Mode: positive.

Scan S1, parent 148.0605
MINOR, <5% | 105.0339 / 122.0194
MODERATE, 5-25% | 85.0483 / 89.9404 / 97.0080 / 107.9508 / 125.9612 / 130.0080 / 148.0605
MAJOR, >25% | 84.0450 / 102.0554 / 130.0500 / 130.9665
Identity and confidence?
C5H9NO4, seen as [M+H]+; assigned to glutamic acid, NC(CCC(=O)O)C(=O)O. Retention time: 104 s.
Chance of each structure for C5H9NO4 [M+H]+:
- 94% glutamic acid, NC(CCC(=O)O)C(=O)O
- 6% something else
Peaks:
- 84.0450 C4H6NO+ (CH2O2 + H2O lost)
- 102.0554 C4H8NO2+ (CH2O2 lost)
- 130.0500 C5H8NO3+ (H2O lost)
- 148.0605 precursor

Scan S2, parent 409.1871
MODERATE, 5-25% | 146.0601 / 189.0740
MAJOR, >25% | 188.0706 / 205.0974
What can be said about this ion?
Ion formula C22H25N4O4+; adduct and structure open. Retention time: 63 s.
Chance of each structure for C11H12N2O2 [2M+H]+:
- 30% Tryptophan, NC(Cc1c[nH]c2ccccc12)C(=O)O
- 70% something else
Peaks:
- 146.0601 C9H8NO+
- 188.0706 C11H10NO2+
- 205.0974 C11H13N2O2+

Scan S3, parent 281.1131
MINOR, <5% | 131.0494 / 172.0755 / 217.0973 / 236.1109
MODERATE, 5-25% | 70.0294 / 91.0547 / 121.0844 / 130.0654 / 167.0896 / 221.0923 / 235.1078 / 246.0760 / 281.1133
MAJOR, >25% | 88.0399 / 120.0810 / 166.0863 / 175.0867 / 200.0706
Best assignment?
C13H16N2O5, seen as [M+H]+. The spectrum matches Asp-Phe, NC(CC(=O)O)C(O)=NC(Cc1ccccc1)C(=O)O (MSI level 2). Retention time: 66 s.
Peaks:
- 70.0294 C3H4NO+
- 88.0399 C3H6NO2+ (C10H11NO3 lost)
- 91.0547 C7H7+ benzyl/tropylium
- 120.0810 C8H10N+ phenylalanine immonium
- 130.0654 C9H8N+ (C4H9NO5 lost)
- 131.0494 C9H7O+ (C4H10N2O4 lost)
- 166.0863 C9H12NO2+ (C4H5NO3 lost)
- 172.0755 C11H10NO+ (C2H7NO4 lost)
- 175.0867 C10H11N2O+ (C3H6O4 lost)
- 200.0706 C12H10NO2+ (CH7NO3 lost)
- 217.0973 C12H13N2O2+ (CH2O2 + H2O lost)
- 221.0923 C11H13N2O3+ from *C(N)C(O)=NC(Cc1ccccc1)C(=O)O
- 235.1078 C12H15N2O3+ (CH2O2 lost)
- 246.0760 C13H12NO4+ (H2O + NH3 lost)
- 281.1133 precursor

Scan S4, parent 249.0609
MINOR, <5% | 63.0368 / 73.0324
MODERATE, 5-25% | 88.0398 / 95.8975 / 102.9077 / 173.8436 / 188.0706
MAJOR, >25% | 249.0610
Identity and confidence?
No confident match or formula. Retention time: 62 s.

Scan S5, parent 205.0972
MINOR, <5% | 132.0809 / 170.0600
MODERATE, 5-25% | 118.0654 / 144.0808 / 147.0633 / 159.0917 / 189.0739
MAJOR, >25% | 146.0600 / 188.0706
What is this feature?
Putatively Tryptophan (C11H12N2O2, [M+H]+): NC(Cc1c[nH]c2ccccc12)C(=O)O Could also be O=C(O)CNCc1c[nH]c2ccccc12. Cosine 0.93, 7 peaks. Retention time: 61 s.
Peaks:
- 118.0654 C8H8N+ (C3H5NO2 lost)
- 132.0809 C9H10N+ (C2H3NO2 lost)
- 144.0808 C10H10N+ (CH3NO2 lost)
- 146.0600 C9H8NO+ (C2H5NO lost)
- 159.0917 C10H11N2+ (CH2O2 lost)
- 170.0600 C11H8NO+ (H2O + NH3 lost)
- 188.0706 C11H10NO2+ (NH3 lost)

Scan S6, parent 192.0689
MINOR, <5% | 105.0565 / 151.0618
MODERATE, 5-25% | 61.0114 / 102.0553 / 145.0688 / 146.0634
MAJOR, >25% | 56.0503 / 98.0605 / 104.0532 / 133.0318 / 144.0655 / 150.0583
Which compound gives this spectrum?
N-acetyl-dl-methionine, C7H13NO3S, [M+H]+, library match (level 2). SMILES C(CC(NC(C)=O)C(=O)O)SC Could also be CCCC(=O)NC(CS)C(=O)O. Retention time: 67 s.
Peaks:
- 56.0503 C3H6N+ (C4H8O3S lost)
- 61.0114 C2H5S+ (C5H9NO3 lost)
- 98.0605 C5H8NO+ (C2H6O2S lost)
- 102.0553 C4H8NO2+ (C3H6OS lost)
- 104.0532 C4H10NS+ (C3H4O3 lost)
- 133.0318 C5H9O2S+ (C2H5NO lost)
- 144.0655 C6H10NO3+ (CH4S lost)
- 146.0634 C6H12NOS+ (CH2O2 lost)
- 150.0583 C5H12NO2S+ (C2H2O lost)

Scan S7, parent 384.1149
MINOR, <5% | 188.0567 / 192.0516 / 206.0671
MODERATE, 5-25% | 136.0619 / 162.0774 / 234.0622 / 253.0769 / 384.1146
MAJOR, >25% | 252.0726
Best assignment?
[M+H]+ of S-N6-succinyladenosine (C14H17N5O8); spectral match. O=C(O)CC(Nc1ncnc2c1ncn2C1OC(CO)C(O)C1O)C(=O)O. Retention time: 41 s.
Peaks:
- 136.0619 C5H6N5+ protonated adenine
- 384.1146 precursor

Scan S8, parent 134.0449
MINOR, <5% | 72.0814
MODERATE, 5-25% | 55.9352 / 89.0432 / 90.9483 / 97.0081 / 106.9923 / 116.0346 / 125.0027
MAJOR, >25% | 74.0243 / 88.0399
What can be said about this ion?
C4H7NO4, seen as [M+H]+; assigned to Aspartic acid, NC(CC(=O)O)C(=O)O. Retention time: 85 s.
Chance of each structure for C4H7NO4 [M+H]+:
- 95% Aspartic acid, NC(CC(=O)O)C(=O)O
- 5% something else
Peaks:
- 74.0243 C2H4NO2+ (C2H4O2 lost)
- 88.0399 C3H6NO2+ (CH2O2 lost)
- 116.0346 C4H6NO3+ (H2O lost)

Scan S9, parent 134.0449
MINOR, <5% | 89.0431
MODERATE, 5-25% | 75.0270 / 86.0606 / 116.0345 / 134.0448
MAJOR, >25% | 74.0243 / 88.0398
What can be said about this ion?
C4H7NO4, seen as [M+H]+; assigned to Aspartic acid, NC(CC(=O)O)C(=O)O. Retention time: 43 s.
Chance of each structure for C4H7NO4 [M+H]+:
- 95% Aspartic acid, NC(CC(=O)O)C(=O)O
- 5% something else
Peaks:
- 74.0243 C2H4NO2+ (C2H4O2 lost)
- 88.0398 C3H6NO2+ (CH2O2 lost)
- 116.0345 C4H6NO3+ (H2O lost)
- 134.0448 precursor

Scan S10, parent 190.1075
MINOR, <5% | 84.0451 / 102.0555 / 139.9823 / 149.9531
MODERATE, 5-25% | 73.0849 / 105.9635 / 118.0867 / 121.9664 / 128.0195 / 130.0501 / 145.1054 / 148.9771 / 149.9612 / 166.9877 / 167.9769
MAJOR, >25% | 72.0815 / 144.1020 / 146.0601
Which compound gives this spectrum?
Ion formula C8H16NO4+; adduct and structure open. Retention time: 110 s.
Peaks:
- 72.0815 C4H10N+ (C4H6O4 lost)
- 84.0451 C4H6NO+ (C4H10O3 lost)
- 102.0555 C4H8NO2+ (C4H8O2 lost)
- 118.0867 C5H12NO2+ (C3H4O2 lost)
- 130.0501 C5H8NO3+ (C3H8O lost)
- 144.1020 C7H14NO2+ (CH2O2 lost)

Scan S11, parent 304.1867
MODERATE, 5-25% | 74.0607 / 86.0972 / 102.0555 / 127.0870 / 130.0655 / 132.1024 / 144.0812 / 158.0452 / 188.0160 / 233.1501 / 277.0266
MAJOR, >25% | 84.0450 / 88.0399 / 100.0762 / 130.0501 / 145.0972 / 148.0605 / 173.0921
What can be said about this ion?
Likely formula C13H25N3O5 ([M+H]+, ion C13H26N3O5+). Likely class: Polypeptides. Retention time: 64 s.
Chance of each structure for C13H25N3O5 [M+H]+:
- 27% Ala-Thr-Leu, CC(C)CC(NC(=O)C(NC(=O)C(C)N)C(C)O)C(=O)O
- 7% Ala-Thr-Ile, CCC(C)C(NC(=O)C(NC(=O)C(C)N)C(C)O)C(=O)O
- 66% something else
Peaks:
- 74.0607 C3H8NO+
- 84.0450 C4H6NO+
- 86.0972 C5H12N+
- 88.0399 C3H6NO2+
- 100.0762 C5H10NO+
- 102.0555 C4H8NO2+
- 127.0870 C6H11N2O+ (C7H15NO4 lost)
- 130.0501 C5H8NO3+ (C8H18N2O2 lost)
- 130.0655 C9H8N+ (C4H18N2O5 lost)
- 132.1024 C6H14NO2+ (C7H12N2O3 lost)
- 144.0812 C10H10N+ (C3H16N2O5 lost)
- 145.0972 C6H13N2O2+ (C7H13NO3 lost)
- 148.0605 C5H10NO4+ (C8H16N2O lost)
- 158.0452 C6H8NO4+ (C7H18N2O lost)
- 173.0921 C7H13N2O3+ (C6H13NO2 lost)
- 233.1501 C10H21N2O4+ (C3H5NO lost)

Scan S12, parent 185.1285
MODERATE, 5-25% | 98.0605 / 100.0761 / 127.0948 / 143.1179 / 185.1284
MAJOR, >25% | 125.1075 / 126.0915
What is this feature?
Ion formula C9H17N2O2+; adduct and structure open. Retention time: 43 s.
Peaks:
- 98.0605 C5H8NO+ (C4H9NO lost)
- 100.0761 C5H10NO+ (C4H7NO lost)
- 125.1075 C7H13N2+ (C2H4O2 lost)
- 126.0915 C7H12NO+ (C2H5NO lost)
- 143.1179 C7H15N2O+ (C2H2O lost)
- 185.1284 precursor

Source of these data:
Organism: Homo sapiens
Mass spectrometer: Q Exactive
Study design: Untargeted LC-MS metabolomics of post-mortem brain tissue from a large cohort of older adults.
Material: brain tissue
Study: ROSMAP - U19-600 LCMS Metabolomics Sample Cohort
